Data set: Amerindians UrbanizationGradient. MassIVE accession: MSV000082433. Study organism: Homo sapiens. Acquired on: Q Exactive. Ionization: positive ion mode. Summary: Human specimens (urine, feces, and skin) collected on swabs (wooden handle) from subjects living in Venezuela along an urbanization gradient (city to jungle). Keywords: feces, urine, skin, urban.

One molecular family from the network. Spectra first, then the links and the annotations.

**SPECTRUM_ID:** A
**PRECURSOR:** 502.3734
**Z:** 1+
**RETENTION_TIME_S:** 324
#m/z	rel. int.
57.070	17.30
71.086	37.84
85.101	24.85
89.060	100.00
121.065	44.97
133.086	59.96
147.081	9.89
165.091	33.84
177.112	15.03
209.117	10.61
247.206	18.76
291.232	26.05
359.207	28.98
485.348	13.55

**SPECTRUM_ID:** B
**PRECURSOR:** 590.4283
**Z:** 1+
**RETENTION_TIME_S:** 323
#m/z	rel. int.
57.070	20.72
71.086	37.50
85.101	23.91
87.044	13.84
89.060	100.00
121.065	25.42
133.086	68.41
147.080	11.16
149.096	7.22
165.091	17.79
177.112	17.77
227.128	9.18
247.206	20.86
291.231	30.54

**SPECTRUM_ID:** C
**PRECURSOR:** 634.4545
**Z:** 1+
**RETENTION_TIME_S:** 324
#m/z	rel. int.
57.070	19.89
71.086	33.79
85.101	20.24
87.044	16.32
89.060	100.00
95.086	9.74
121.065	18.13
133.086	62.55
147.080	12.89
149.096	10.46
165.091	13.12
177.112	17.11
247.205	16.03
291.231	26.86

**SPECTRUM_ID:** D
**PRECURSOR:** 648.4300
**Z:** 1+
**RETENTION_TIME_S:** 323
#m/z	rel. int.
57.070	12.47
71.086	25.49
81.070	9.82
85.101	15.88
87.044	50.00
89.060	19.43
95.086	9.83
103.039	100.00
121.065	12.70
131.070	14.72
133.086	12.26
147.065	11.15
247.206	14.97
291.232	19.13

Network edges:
C = B +C2H4O (44.026)
D = C +O -H2 (13.976)
B = A +C4H8O2 (88.055)

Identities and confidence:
C: Fragments: 291.231 C19H31O2+, 89.060 C4H9O2+, 85.101 C6H13+, 71.086 C5H11+. [M+NH4]+ of C33H60O10. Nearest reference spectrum Nonoxynol-9, CCCCCCCCCc1ccc(OCCOCCOCCOCCOCCOCCOCCOCCOCCO)cc1; the fit is partial, so an isomer is as likely. Compound class: Benzenoids > Phenol ethers.
B: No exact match. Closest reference: Nonoxynol-9, CCCCCCCCCc1ccc(OCCOCCOCCOCCOCCOCCOCCOCCOCCO)cc1 ([M+NH4]+ 634.4525), shifted by -44.0262 (-C2H4O). Likely C31H56O9, observed as [M+NH4]+. The scaffold is a hypothesis.
D: Likely formula C33H58O11 ([M+NH4]+, ion C33H62NO11+). Likely class: Phenol ethers.
A: Ion formula C27H52NO7+; adduct and structure open. Likely class: Benzene and substituted derivatives.
